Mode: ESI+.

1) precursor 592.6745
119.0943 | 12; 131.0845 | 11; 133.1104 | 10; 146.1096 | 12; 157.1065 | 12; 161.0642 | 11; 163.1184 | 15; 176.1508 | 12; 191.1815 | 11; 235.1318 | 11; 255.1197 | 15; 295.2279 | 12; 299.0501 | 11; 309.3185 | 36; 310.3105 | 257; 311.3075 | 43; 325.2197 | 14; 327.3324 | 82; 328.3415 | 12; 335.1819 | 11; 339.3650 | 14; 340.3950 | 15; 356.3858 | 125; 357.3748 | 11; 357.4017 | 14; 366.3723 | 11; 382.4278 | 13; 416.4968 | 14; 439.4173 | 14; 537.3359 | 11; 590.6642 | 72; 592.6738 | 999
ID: Unassigned. Eluted at 9.5 min.

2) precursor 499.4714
95.0891 | 330; 97.1049 | 145; 105.0722 | 191; 107.0890 | 368; 109.1040 | 403; 111.1195 | 149; 119.0890 | 222; 121.1021 | 235 C9H13+; 123.1197 | 306; 125.1320 | 82; 133.1030 | 801 C10H13+; 135.1182 | 410 C10H15+; 136.1195 | 86; 137.0995 | 215; 147.1183 | 608 C11H15+; 149.1328 | 199 C11H17+; 150.1364 | 99; 151.1115 | 270 C10H15O+; 161.1339 | 575 C12H17+; 163.1485 | 109 C12H19+; 165.1279 | 171 C11H17O+; 175.1493 | 441 C13H19+; 177.1651 | 101 C13H21+; 179.1448 | 142 C12H19O+; 189.1617 | 289; 203.1818 | 140 C15H23+; 231.2157 | 92; 331.3343 | 93; 335.3261 | 87; 387.3986 | 103 C28H51+; 389.4103 | 83; 413.4140 | 999 C30H53+ (CH10O4 lost); 414.4143 | 345; 421.4412 | 79 C29H57O+ (C2H6O3 lost); 431.4240 | 575 C30H55O+ (CH8O3 lost); 432.4234 | 119
ID: The ion is C31H63O4+. (p = 0.99). Eluted at 9.3 min.

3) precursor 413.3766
95.0870 | 140 C7H11+; 105.0717 | 176; 109.1039 | 251; 119.0861 | 143 C9H11+; 121.1047 | 183; 123.1193 | 152; 131.0870 | 168 C10H11+; 133.1015 | 144 C10H13+; 135.1172 | 204 C10H15+; 145.1008 | 432 C11H13+; 147.1184 | 543 C11H15+; 149.1349 | 153; 157.1052 | 219; 159.1183 | 999 C12H15+; 160.1199 | 107; 161.1327 | 311 C12H17+; 173.1328 | 534 C13H17+; 174.1374 | 129; 175.1467 | 147; 177.1258 | 121; 185.1298 | 130; 186.1338 | 108; 187.1494 | 151 C14H19+; 189.1649 | 143 C14H21+; 199.1478 | 334; 201.1621 | 118; 213.1628 | 405; 214.1697 | 105; 215.1764 | 107; 227.1810 | 231 C17H23+; 241.1949 | 133 C18H25+; 255.2048 | 115; 339.3016 | 113; 395.3662 | 641; 396.3713 | 139; 411.3615 | 149
ID: The ion is C29H49O+. Likely class: Steroids and steroid derivatives. (p = 0.99). Eluted at 8.5 min.

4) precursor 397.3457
95.0889 | 71; 135.1192 | 167; 145.1026 | 158 C11H13+; 157.1027 | 573 C12H13+; 159.1179 | 240 C12H15+; 161.1361 | 69; 169.1028 | 291 C13H13+; 170.1105 | 79; 171.1181 | 338 C13H15+; 172.1243 | 80; 173.1346 | 141; 183.1174 | 362 C14H15+; 184.1245 | 103 C14H16+•; 185.1345 | 398 C14H17+; 186.1370 | 102; 197.1328 | 451 C15H17+; 199.1488 | 374 C15H19+; 200.1478 | 126; 211.1490 | 999 C16H19+; 212.1534 | 106; 213.1643 | 667 C16H21+; 215.1773 | 102; 225.1633 | 472; 226.1672 | 90; 227.1806 | 87 C17H23+; 229.1585 | 85 C16H21O+; 237.1656 | 75; 239.1783 | 319; 251.1813 | 78; 252.1893 | 91; 253.1949 | 251 C19H25+; 257.1872 | 80; 337.2861 | 91; 379.3345 | 403; 380.3316 | 116; 397.3431 | 149
ID: The ion is C28H45O+. (p = 1.00). Eluted at 8.3 min.

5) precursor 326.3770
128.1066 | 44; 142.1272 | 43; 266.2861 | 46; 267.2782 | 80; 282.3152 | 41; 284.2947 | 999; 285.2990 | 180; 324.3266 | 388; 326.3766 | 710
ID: Unknown. Eluted at 8.5 min.

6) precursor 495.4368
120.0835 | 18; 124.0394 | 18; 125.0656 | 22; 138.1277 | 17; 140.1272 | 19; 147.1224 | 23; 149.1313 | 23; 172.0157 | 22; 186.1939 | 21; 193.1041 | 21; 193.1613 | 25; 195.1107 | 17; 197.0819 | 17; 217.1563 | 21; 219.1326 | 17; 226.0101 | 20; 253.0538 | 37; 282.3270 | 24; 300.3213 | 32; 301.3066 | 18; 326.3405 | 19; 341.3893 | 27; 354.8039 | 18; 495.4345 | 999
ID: No annotation. Eluted at 8.9 min.

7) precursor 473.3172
249.0673 | 266 C13H14O3P+; 250.0714 | 44; 305.1292 | 659; 306.1343 | 124; 361.1922 | 999 C21H30O3P+; 362.1955 | 201; 417.2552 | 120 C25H38O3P+ (C4H8 lost)
ID: Ion C29H46O3P+, likely [M+H]+ of C29H45O3P; structure open. (p = 0.94). Eluted at 8.4 min.
Chance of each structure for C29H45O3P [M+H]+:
  25% CC(C)(C)c1ccc(OP(C)(=O)Oc2ccc(C(C)(C)C)cc2C(C)(C)C)c(C(C)(C)C)c1
  14% bis(2,4-ditert-butylphenyl) methyl phosphite, COP(Oc1ccc(C(C)(C)C)cc1C(C)(C)C)Oc1ccc(C(C)(C)C)cc1C(C)(C)C
  11% Cc1cc(C(C)(C)C)c(OP(O)Oc2ccc(C(C)(C)C)cc2C(C)(C)C)c(C(C)(C)C)c1
  50% none of these

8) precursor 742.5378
95.0883 | 95; 109.1025 | 46 C8H13+; 121.1020 | 77 C9H13+; 135.1183 | 71 C10H15+; 149.1343 | 49 C11H17+; 151.1503 | 44; 184.0746 | 42; 263.2348 | 70; 265.2516 | 135; 306.2775 | 49; 337.2764 | 54 C21H37O3+; 601.5182 | 999 C39H69O4+; 602.5198 | 368; 603.5161 | 70 C35H72O5P+
ID: Level 3: PE 36:3 | C41H76NO8P | [M+H]+. Only the total of carbons and double bonds is known. Eluted at 8.5 min.

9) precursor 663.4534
383.1396 | 106; 439.2013 | 357; 440.2066 | 97; 495.2648 | 999; 496.2693 | 307; 497.2715 | 61; 551.3288 | 550 C34H48O4P+; 552.3295 | 223; 553.3344 | 41; 607.3898 | 213; 608.3961 | 90; 663.4543 | 62 C42H64O4P+ precursor
ID: Neutral formula C42H63O4P ([M+H]+); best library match Tris(2,4-di-tert-butylphenyl)phosphate, SMILES CC(C)(C)c1ccc(OP(=O)(Oc2ccc(C(C)(C)C)cc2C(C)(C)C)Oc2ccc(C(C)(C)C)cc2C(C)(C)C)c(C(C)(C)C)c1. Eluted at 10.3 min.

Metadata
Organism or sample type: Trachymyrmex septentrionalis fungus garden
Mass spectrometer: maXis
Treatment: Trichoderma sp. JKS1884
Material: fungus garden
Time: day 2
Extract: dichloromethane:methanol 2:1
Study: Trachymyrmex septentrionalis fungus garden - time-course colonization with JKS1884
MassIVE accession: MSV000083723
